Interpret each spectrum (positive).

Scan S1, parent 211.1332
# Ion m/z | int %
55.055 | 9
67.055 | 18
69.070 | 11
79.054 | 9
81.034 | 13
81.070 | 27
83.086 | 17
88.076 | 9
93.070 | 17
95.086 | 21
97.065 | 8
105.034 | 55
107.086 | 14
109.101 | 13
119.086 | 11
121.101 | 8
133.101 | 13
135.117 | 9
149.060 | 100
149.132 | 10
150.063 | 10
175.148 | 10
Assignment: Ion formula C12H19O3+; adduct and structure open. RT = 4.2 min.
Peak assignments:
m/z 149.132 C11H17+ (loss of CH2O3)
m/z 149.060 C9H9O2+ (loss of C3H10O)
m/z 135.117 C10H15+ (loss of C2H4O3)
m/z 133.101 C10H13+ (loss of C2H6O3)
m/z 121.101 C9H13+ (loss of C3H6O3)
m/z 119.086 C9H11+ (loss of C3H8O3)
m/z 109.101 C8H13+
m/z 107.086 C8H11+
m/z 105.034 C7H5O+
m/z 97.065 C6H9O+
m/z 95.086 C7H11+
m/z 93.070 C7H9+
m/z 83.086 C6H11+
m/z 81.070 C6H9+
m/z 81.034 C5H5O+
m/z 79.054 C6H7+
m/z 69.070 C5H9+
m/z 67.055 C5H7+
m/z 55.055 C4H7+

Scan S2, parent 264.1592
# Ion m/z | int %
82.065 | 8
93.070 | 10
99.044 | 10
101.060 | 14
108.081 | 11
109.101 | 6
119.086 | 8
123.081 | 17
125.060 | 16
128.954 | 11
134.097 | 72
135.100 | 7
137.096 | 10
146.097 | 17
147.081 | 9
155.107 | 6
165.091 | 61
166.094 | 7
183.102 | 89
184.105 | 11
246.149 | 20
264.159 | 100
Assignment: Ion formula C15H22NO3+; adduct and structure open. RT = 4.2 min.
Peak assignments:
m/z 264.159 C15H22NO3+ (precursor)
m/z 246.149 C15H20NO2+ (loss of H2O)
m/z 183.102 C10H15O3+ (loss of C5H7N)
m/z 165.091 C10H13O2+ (loss of C5H9NO)
m/z 155.107 C9H15O2+
m/z 147.081 C10H11O+
m/z 146.097 C10H12N+
m/z 137.096 C9H13O+
m/z 134.097 C9H12N+
m/z 125.060 C7H9O2+
m/z 123.081 C8H11O+
m/z 119.086 C9H11+
m/z 109.101 C8H13+
m/z 108.081 C7H10N+
m/z 101.060 C5H9O2+
m/z 99.044 C5H7O2+
m/z 93.070 C7H9+
m/z 82.065 C5H8N+

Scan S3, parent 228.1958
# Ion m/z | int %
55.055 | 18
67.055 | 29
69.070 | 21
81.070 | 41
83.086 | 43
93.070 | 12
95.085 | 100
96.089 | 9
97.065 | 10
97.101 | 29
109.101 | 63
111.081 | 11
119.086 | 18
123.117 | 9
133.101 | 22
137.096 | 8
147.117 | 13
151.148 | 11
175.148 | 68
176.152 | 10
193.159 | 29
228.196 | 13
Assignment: Ion formula C13H26NO2+; adduct and structure open. RT = 4.2 min.
Peak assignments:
m/z 228.196 C13H26NO2+ (precursor)
m/z 193.159 C13H21O+ (loss of H2O + NH3)
m/z 175.148 C13H19+ (loss of 2 H2O + NH3)
m/z 151.148 C11H19+ (loss of C2H7NO2)
m/z 147.117 C11H15+ (loss of C2H11NO2)
m/z 133.101 C10H13+ (loss of C3H13NO2)
m/z 123.117 C9H15+
m/z 119.086 C9H11+
m/z 111.081 C7H11O+
m/z 109.101 C8H13+
m/z 97.101 C7H13+
m/z 97.065 C6H9O+
m/z 95.085 C7H11+
m/z 93.070 C7H9+
m/z 83.086 C6H11+
m/z 81.070 C6H9+
m/z 69.070 C5H9+
m/z 67.055 C5H7+
m/z 55.055 C4H7+

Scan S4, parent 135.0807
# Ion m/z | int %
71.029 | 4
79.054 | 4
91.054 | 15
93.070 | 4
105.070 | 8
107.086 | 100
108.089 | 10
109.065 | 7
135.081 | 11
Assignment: Ion formula C9H11O+; adduct and structure open. Class: Benzene and substituted derivatives. RT = 4.2 min.
Peak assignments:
m/z 135.081 C9H11O+ (precursor)
m/z 109.065 C7H9O+ (loss of C2H2)
m/z 107.086 C8H11+ (loss of CO)
m/z 105.070 C8H9+ (loss of CH2O)
m/z 91.054 C7H7+ (loss of C2H4O)
m/z 79.054 C6H7+ (loss of C3H4O)

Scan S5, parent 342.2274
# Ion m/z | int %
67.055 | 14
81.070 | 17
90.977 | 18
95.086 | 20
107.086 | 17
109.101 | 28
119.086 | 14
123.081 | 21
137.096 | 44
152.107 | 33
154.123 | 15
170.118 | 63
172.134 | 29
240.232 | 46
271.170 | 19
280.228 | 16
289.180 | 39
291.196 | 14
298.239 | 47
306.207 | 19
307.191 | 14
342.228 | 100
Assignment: Tentative composition C18H32NO5+. RT = 4.3 min.
Peak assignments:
m/z 342.228 C18H32NO5+ (precursor)
m/z 307.191 C18H27O4+ (loss of H2O + NH3)
m/z 306.207 C18H28NO3+ (loss of 2 H2O)
m/z 298.239 C17H32NO3+ (loss of CO2)
m/z 289.180 C18H25O3+ (loss of 2 H2O + NH3)
m/z 271.170 C18H23O2+ (loss of H9NO3)
m/z 240.232 C15H30NO+
m/z 172.134 C9H18NO2+
m/z 170.118 C9H16NO2+
m/z 154.123 C9H16NO+
m/z 152.107 C9H14NO+
m/z 137.096 C9H13O+
m/z 123.081 C8H11O+
m/z 119.086 C9H11+
m/z 109.101 C8H13+
m/z 107.086 C8H11+
m/z 95.086 C7H11+
m/z 81.070 C6H9+
m/z 67.055 C5H7+

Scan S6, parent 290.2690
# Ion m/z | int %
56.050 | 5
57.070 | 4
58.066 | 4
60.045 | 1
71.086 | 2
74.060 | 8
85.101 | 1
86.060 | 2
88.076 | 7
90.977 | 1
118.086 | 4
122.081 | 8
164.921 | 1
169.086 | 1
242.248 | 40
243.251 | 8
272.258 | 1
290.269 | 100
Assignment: Ion formula C16H36NO3+; adduct and structure open. Class: Organonitrogen compounds. RT = 4.3 min.
Peak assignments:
m/z 290.269 C16H36NO3+ (precursor)
m/z 242.248 C15H32NO+ (loss of CH4O2)
m/z 122.081 C4H12NO3+
m/z 118.086 C5H12NO2+
m/z 88.076 C4H10NO+
m/z 86.060 C4H8NO+
m/z 74.060 C3H8NO+
m/z 71.086 C5H11+
m/z 58.066 C3H8N+
m/z 57.070 C4H9+
m/z 56.050 C3H6N+

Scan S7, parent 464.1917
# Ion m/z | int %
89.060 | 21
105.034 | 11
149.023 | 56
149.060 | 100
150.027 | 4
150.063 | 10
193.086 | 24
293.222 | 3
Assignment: C23H30NO9+; most likely C23H26O9 as [M+NH4]+. No structure assigned. Class: Benzene and substituted derivatives. RT = 4.3 min.
Ranked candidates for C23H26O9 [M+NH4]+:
0.23 O=C(OCCOCCOC(=O)c1ccccc1C(=O)OCCOCCO)c1ccccc1 (in silico)
0.77 none of these
Peak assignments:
m/z 193.086 C11H13O3+
m/z 149.060 C9H9O2+
m/z 149.023 C8H5O3+
m/z 105.034 C7H5O+
m/z 89.060 C4H9O2+

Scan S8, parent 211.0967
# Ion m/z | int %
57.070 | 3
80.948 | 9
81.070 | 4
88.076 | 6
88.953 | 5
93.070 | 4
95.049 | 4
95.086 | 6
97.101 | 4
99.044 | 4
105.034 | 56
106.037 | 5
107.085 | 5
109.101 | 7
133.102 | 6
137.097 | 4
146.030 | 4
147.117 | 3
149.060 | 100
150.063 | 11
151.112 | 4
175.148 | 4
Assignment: C11H15O4+; most likely C11H14O4 as [M+H]+. No structure assigned. Class: Benzene and substituted derivatives. RT = 4.4 min.
Ranked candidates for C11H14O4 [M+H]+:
0.51 2-(2-Hydroxyethoxy)ethyl benzoate, O=C(OCCOCCO)c1ccccc1
0.49 none of these
Peak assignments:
m/z 149.060 C9H9O2+ (loss of C2H6O2)
m/z 133.102 C10H13+ (loss of CH2O4)
m/z 109.101 C8H13+
m/z 107.085 C8H11+
m/z 105.034 C7H5O+
m/z 95.086 C7H11+
m/z 95.049 C6H7O+
m/z 93.070 C7H9+
m/z 81.070 C6H9+

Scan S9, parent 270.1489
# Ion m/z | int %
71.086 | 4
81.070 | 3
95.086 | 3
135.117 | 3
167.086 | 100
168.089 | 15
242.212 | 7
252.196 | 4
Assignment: Ion formula C17H20NO2+; adduct and structure open. RT = 4.4 min.
Peak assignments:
m/z 167.086 C13H11+

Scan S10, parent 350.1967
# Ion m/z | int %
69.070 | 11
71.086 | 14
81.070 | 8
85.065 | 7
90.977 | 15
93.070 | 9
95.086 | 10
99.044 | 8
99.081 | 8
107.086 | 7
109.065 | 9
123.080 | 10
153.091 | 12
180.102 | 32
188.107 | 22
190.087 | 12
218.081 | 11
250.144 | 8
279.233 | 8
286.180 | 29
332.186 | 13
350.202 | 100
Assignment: No annotation. RT = 4.4 min

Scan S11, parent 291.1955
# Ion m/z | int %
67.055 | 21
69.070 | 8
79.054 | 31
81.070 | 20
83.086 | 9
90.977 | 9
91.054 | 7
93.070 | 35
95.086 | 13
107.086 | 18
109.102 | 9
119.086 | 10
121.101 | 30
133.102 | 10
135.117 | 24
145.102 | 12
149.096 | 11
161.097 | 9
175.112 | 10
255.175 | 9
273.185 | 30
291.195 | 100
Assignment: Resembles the [M+H-H2O]+ spectrum of FA 18:3;O (m/z 277.2162); the precursor differs by +O -H2. (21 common, 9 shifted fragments) Ion formula C18H27O3+. Likely change: CH2 oxidized to a carbonyl. The formula is firmer than the structure. RT = 4.4 min.
Peak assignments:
m/z 291.195 C18H27O3+ (precursor)
m/z 273.185 C18H25O2+ (loss of H2O)
m/z 255.175 C18H23O+ (loss of 2 H2O)
m/z 175.112 C12H15O+
m/z 161.097 C11H13O+
m/z 149.096 C10H13O+
m/z 145.102 C11H13+
m/z 135.117 C10H15+
m/z 133.102 C10H13+
m/z 121.101 C9H13+
m/z 119.086 C9H11+
m/z 109.102 C8H13+
m/z 107.086 C8H11+
m/z 95.086 C7H11+
m/z 93.070 C7H9+
m/z 91.054 C7H7+
m/z 83.086 C6H11+
m/z 81.070 C6H9+
m/z 79.054 C6H7+
m/z 69.070 C5H9+
m/z 67.055 C5H7+

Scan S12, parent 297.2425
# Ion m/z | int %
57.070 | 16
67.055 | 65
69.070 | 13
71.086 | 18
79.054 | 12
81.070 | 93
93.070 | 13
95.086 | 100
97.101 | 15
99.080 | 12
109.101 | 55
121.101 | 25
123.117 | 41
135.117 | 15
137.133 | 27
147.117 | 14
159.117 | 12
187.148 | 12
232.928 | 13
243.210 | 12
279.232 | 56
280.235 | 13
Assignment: Ion formula C18H33O3+; adduct and structure open. RT = 4.4 min.
Peak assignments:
m/z 279.232 C18H31O2+ (loss of H2O)
m/z 243.210 C18H27+ (loss of 3 H2O)
m/z 159.117 C12H15+
m/z 147.117 C11H15+
m/z 137.133 C10H17+
m/z 135.117 C10H15+
m/z 123.117 C9H15+
m/z 121.101 C9H13+
m/z 109.101 C8H13+
m/z 99.080 C6H11O+
m/z 97.101 C7H13+
m/z 95.086 C7H11+
m/z 93.070 C7H9+
m/z 81.070 C6H9+
m/z 79.054 C6H7+
m/z 71.086 C5H11+
m/z 69.070 C5H9+
m/z 67.055 C5H7+
m/z 57.070 C4H9+

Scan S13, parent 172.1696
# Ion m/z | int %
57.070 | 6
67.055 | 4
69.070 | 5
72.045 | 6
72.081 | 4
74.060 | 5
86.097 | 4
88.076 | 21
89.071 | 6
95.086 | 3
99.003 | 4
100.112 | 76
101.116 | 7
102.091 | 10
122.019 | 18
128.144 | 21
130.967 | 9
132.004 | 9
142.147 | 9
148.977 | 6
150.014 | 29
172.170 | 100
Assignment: C10H22NO+; most likely C10H21NO as [M+H]+. No structure assigned. RT = 4.4 min.
Ranked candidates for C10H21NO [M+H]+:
0.08 N,N-Dimethyloctanamide, CCCCCCCC(=O)N(C)C
0.05 N-pentylpentanamide, CCCCCNC(=O)CCCC
0.05 Decanamide, CCCCCCCCCC(N)=O
0.82 none of these
Peak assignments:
m/z 172.170 C10H22NO+ (precursor)
m/z 128.144 C8H18N+ (loss of C2H4O)
m/z 102.091 C5H12NO+ (loss of C5H10)
m/z 100.112 C6H14N+ (loss of C4H8O)
m/z 95.086 C7H11+ (loss of C3H11NO)
m/z 88.076 C4H10NO+ (loss of C6H12)
m/z 86.097 C5H12N+ (loss of C5H10O)
m/z 74.060 C3H8NO+ (loss of C7H14)
m/z 72.081 C4H10N+
m/z 72.045 C3H6NO+
m/z 69.070 C5H9+
m/z 67.055 C5H7+
m/z 57.070 C4H9+

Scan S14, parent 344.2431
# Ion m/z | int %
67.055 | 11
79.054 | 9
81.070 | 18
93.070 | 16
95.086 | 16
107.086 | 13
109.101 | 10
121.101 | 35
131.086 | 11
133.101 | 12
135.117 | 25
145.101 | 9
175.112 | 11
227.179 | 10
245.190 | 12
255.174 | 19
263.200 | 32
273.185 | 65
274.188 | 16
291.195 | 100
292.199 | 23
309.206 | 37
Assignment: C18H34NO5+; most likely C18H30O5 as [M+NH4]+. No structure assigned. RT = 4.5 min.
Peak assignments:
m/z 309.206 C18H29O4+ (loss of H2O + NH3)
m/z 291.195 C18H27O3+ (loss of 2 H2O + NH3)
m/z 273.185 C18H25O2+ (loss of H9NO3)
m/z 263.200 C17H27O2+ (loss of CH7NO3)
m/z 255.174 C18H23O+ (loss of H11NO4)
m/z 245.190 C17H25O+ (loss of CH9NO4)
m/z 227.179 C17H23+
m/z 175.112 C12H15O+
m/z 145.101 C11H13+
m/z 135.117 C10H15+
m/z 133.101 C10H13+
m/z 131.086 C10H11+
m/z 121.101 C9H13+
m/z 109.101 C8H13+
m/z 107.086 C8H11+
m/z 95.086 C7H11+
m/z 93.070 C7H9+
m/z 81.070 C6H9+
m/z 79.054 C6H7+
m/z 67.055 C5H7+

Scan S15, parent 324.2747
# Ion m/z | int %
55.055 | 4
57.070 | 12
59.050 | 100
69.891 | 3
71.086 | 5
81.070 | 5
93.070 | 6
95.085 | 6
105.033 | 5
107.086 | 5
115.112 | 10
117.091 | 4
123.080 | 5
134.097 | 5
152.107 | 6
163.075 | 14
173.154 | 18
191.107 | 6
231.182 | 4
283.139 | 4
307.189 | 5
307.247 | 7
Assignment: C16H38NO5+; most likely C16H34O5 as [M+NH4]+. No structure assigned. Class: Organooxygen compounds. RT = 4.5 min.
Ranked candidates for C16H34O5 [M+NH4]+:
0.30 3-[3-[3-(3-butoxypropoxy)propoxy]propoxy]propan-1-ol, CCCCOCCCOCCCOCCCOCCCO
0.20 CCCCOCC(C)OCC(C)OCC(C)OCC(C)O
0.03 2-[2-[2-(2-butoxypropoxy)propoxy]propoxy]propan-1-ol, CCCCOC(C)COC(C)COC(C)COC(C)CO
0.47 none of these
Peak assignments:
m/z 307.247 C16H35O5+ (loss of NH3)
m/z 173.154 C10H21O2+
m/z 152.107 C9H14NO+
m/z 123.080 C8H11O+
m/z 115.112 C7H15O+
m/z 107.086 C8H11+
m/z 95.085 C7H11+
m/z 93.070 C7H9+
m/z 81.070 C6H9+
m/z 71.086 C5H11+
m/z 59.050 C3H7O+
m/z 57.070 C4H9+

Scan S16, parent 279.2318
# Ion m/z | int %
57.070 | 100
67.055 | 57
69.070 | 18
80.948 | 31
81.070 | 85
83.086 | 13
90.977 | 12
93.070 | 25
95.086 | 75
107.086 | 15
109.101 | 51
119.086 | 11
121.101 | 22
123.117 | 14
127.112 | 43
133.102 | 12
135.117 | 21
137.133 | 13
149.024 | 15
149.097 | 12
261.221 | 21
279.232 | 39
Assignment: Ion formula C18H31O2+; adduct and structure open. Class: Fatty Acyls. RT = 4.5 min.
Peak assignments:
m/z 279.232 C18H31O2+ (precursor)
m/z 261.221 C18H29O+ (loss of H2O)
m/z 149.097 C10H13O+
m/z 137.133 C10H17+
m/z 135.117 C10H15+
m/z 133.102 C10H13+
m/z 127.112 C8H15O+
m/z 123.117 C9H15+
m/z 121.101 C9H13+
m/z 119.086 C9H11+
m/z 109.101 C8H13+
m/z 107.086 C8H11+
m/z 95.086 C7H11+
m/z 93.070 C7H9+
m/z 83.086 C6H11+
m/z 81.070 C6H9+
m/z 69.070 C5H9+
m/z 67.055 C5H7+
m/z 57.070 C4H9+

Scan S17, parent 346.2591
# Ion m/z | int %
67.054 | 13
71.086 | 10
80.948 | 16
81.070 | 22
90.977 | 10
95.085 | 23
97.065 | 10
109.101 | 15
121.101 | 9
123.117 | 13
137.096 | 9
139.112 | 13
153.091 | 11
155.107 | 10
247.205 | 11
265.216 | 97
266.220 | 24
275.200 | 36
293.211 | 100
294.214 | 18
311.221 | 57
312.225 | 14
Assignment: C18H36NO5+; most likely C18H32O5 as [M+NH4]+. No structure assigned. RT = 4.5 min.
Peak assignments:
m/z 311.221 C18H31O4+ (loss of H2O + NH3)
m/z 293.211 C18H29O3+ (loss of 2 H2O + NH3)
m/z 275.200 C18H27O2+ (loss of H9NO3)
m/z 265.216 C17H29O2+ (loss of CH7NO3)
m/z 247.205 C17H27O+ (loss of CH9NO4)
m/z 155.107 C9H15O2+
m/z 153.091 C9H13O2+
m/z 139.112 C9H15O+
m/z 137.096 C9H13O+
m/z 123.117 C9H15+
m/z 121.101 C9H13+
m/z 109.101 C8H13+
m/z 97.065 C6H9O+
m/z 95.085 C7H11+
m/z 81.070 C6H9+
m/z 71.086 C5H11+
m/z 67.054 C5H7+

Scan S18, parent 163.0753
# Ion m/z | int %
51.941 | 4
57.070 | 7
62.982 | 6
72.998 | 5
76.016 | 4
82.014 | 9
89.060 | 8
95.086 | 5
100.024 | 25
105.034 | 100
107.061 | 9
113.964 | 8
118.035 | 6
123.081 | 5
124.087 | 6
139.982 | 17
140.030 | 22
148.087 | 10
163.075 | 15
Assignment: Ion formula C10H11O2+; adduct and structure open. RT = 4.7 min.
Ranked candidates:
0.05 3-hydroxypropyl benzoate, O=C(OCCCO)c1ccccc1 as [M+H-H2O]+
0.05 Benzoylacetone, CC(=O)CC(=O)c1ccccc1 as [M+H]+
0.04 Allyl benzoate, C=CCOC(=O)c1ccccc1 as [M+H]+
0.86 none of these
Peak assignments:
m/z 163.075 C10H11O2+ (precursor)
m/z 105.034 C7H5O+ (loss of C3H6O)

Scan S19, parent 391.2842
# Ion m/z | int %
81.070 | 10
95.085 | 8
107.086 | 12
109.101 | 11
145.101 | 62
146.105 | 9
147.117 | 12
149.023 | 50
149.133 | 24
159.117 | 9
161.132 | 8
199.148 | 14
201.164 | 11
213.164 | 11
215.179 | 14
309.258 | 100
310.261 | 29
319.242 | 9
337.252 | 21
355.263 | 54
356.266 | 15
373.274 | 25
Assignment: 12-Ketolithocholic acid, C24H38O4, [M+H]+, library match (level 2). SMILES CC(CCC(=O)O)C1CCC2C3CCC4CC(O)CCC4(C)C3CC(=O)C12C. Class: Lipids and lipid-like molecules / Steroids and steroid derivatives. RT = 4.7 min.
Peak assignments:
m/z 373.274 C24H37O3+ (loss of H2O)
m/z 355.263 C24H35O2+ (loss of 2 H2O)
m/z 337.252 C24H33O+ (loss of 3 H2O)
m/z 319.242 C24H31+ (loss of H8O4)
m/z 309.258 C23H33+ (loss of CH6O4)
m/z 215.179 C16H23+
m/z 213.164 C16H21+
m/z 201.164 C15H21+
m/z 199.148 C15H19+
m/z 161.132 C12H17+
m/z 159.117 C12H15+
m/z 149.133 C11H17+
m/z 147.117 C11H15+
m/z 145.101 C11H13+
m/z 109.101 C8H13+
m/z 107.086 C8H11+
m/z 95.085 C7H11+
m/z 81.070 C6H9+

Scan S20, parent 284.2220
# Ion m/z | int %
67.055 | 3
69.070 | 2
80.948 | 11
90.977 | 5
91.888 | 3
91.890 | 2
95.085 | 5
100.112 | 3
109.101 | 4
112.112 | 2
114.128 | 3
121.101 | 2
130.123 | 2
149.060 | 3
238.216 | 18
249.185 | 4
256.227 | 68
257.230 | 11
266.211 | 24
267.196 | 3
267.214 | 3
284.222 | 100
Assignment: Ion formula C16H30NO3+; adduct and structure open. RT = 4.7 min.
Peak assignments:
m/z 284.222 C16H30NO3+ (precursor)
m/z 266.211 C16H28NO2+ (loss of H2O)
m/z 256.227 C15H30NO2+ (loss of CO)
m/z 249.185 C16H25O2+ (loss of H2O + NH3)
m/z 238.216 C15H28NO+ (loss of CH2O2)
m/z 114.128 C7H16N+
m/z 109.101 C8H13+
m/z 100.112 C6H14N+
m/z 95.085 C7H11+
m/z 67.055 C5H7+

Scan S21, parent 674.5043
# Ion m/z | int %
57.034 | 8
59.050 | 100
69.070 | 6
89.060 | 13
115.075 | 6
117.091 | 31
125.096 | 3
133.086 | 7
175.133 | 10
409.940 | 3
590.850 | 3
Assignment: [M+NH4]+ of C33H68O12: PPG (11), CC(O)COC(C)COC(C)COC(C)COC(C)COC(C)COC(C)COC(C)COC(C)COC(C)COC(C)CO. Class: Organooxygen compounds. RT = 4.7 min.
Ranked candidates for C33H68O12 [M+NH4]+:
0.90 PPG (11), CC(O)COC(C)COC(C)COC(C)COC(C)COC(C)COC(C)COC(C)COC(C)COC(C)COC(C)CO
0.10 none of these
Peak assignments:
m/z 175.133 C9H19O3+
m/z 133.086 C6H13O3+
m/z 117.091 C6H13O2+
m/z 115.075 C6H11O2+
m/z 89.060 C4H9O2+
m/z 69.070 C5H9+
m/z 59.050 C3H7O+
m/z 57.034 C3H5O+

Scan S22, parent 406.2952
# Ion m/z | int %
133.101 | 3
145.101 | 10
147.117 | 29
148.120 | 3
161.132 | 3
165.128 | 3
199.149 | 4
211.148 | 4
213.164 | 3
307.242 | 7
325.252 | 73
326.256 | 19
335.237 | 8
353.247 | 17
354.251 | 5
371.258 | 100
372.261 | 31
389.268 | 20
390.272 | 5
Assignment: C24H40NO4+; most likely C24H36O4 as [M+NH4]+. No structure assigned. Class: Steroids and steroid derivatives. RT = 4.8 min.
Ranked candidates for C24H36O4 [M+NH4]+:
0.45 3,12-Diketocholanic acid, CC(CCC(=O)O)C1CCC2C3CCC4CC(=O)CCC4(C)C3CC(=O)C12C
0.07 3,7-Diketocholanic acid, CC(CCC(=O)O)C1CCC2C3C(=O)CC4CC(=O)CCC4(C)C3CCC12C
0.48 none of these
Peak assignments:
m/z 389.268 C24H37O4+ (loss of NH3)
m/z 371.258 C24H35O3+ (loss of H2O + NH3)
m/z 353.247 C24H33O2+ (loss of 2 H2O + NH3)
m/z 335.237 C24H31O+ (loss of H9NO3)
m/z 325.252 C23H33O+ (loss of CH7NO3)
m/z 307.242 C23H31+ (loss of CH9NO4)
m/z 211.148 C16H19+
m/z 147.117 C11H15+
m/z 145.101 C11H13+

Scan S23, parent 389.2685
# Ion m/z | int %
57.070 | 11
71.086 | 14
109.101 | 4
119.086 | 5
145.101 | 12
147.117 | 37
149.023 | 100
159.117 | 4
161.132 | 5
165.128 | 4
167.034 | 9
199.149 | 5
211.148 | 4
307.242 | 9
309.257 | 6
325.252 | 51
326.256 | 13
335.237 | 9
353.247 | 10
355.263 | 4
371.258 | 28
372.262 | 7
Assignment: Ion formula C24H37O4+; adduct and structure open. Class: Steroids and steroid derivatives. RT = 4.8 min.
Peak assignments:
m/z 371.258 C24H35O3+ (loss of H2O)
m/z 353.247 C24H33O2+ (loss of 2 H2O)
m/z 335.237 C24H31O+ (loss of 3 H2O)
m/z 325.252 C23H33O+ (loss of CH2O2 + H2O)
m/z 309.257 C23H33+ (loss of CH4O4)
m/z 307.242 C23H31+ (loss of CH6O4)
m/z 199.149 C15H19+
m/z 167.034 C8H7O4+
m/z 161.132 C12H17+
m/z 159.117 C12H15+
m/z 149.023 C8H5O3+
m/z 147.117 C11H15+
m/z 145.101 C11H13+
m/z 119.086 C9H11+
m/z 109.101 C8H13+
m/z 71.086 C5H11+
m/z 57.070 C4H9+

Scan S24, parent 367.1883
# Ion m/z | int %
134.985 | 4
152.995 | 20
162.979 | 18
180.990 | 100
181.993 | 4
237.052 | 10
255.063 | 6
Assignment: C16H32O7P+; most likely C16H31O7P as [M+H]+. No structure assigned. Class: Organic phosphonic acids and derivatives. RT = 4.8 min.
Ranked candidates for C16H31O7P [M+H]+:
0.07 CCCCOC(=O)CC(C(=O)O)P(=O)(OCCCC)OCCCC (in silico)
0.05 CCCCOC(=O)CC(C(=O)OCCCC)P(=O)(OCC)OCC (in silico)
0.88 none of these
Peak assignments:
m/z 255.063 C8H16O7P+
m/z 237.052 C8H14O6P+
m/z 180.990 C4H6O6P+
m/z 162.979 C4H4O5P+
m/z 152.995 C3H6O5P+
m/z 134.985 C3H4O4P+

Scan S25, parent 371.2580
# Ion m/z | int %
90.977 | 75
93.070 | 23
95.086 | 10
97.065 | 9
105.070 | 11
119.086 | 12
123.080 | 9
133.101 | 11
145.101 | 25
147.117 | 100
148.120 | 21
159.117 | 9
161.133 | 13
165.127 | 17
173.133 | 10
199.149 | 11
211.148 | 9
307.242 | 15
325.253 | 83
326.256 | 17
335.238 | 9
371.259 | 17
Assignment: Ion formula C24H35O3+; adduct and structure open. Class: Steroids and steroid derivatives. RT = 4.8 min.
Ranked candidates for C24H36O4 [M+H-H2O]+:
0.42 3,12-Diketocholanic acid, CC(CCC(=O)O)C1CCC2C3CCC4CC(=O)CCC4(C)C3CC(=O)C12C
0.58 none of these
Peak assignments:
m/z 371.259 C24H35O3+ (precursor)
m/z 335.238 C24H31O+ (loss of 2 H2O)
m/z 325.253 C23H33O+ (loss of CH2O2)
m/z 307.242 C23H31+ (loss of CH2O2 + H2O)
m/z 211.148 C16H19+
m/z 199.149 C15H19+
m/z 173.133 C13H17+
m/z 165.127 C11H17O+
m/z 161.133 C12H17+
m/z 159.117 C12H15+
m/z 147.117 C11H15+
m/z 145.101 C11H13+
m/z 133.101 C10H13+
m/z 123.080 C8H11O+
m/z 119.086 C9H11+
m/z 105.070 C8H9+
m/z 97.065 C6H9O+
m/z 95.086 C7H11+
m/z 93.070 C7H9+
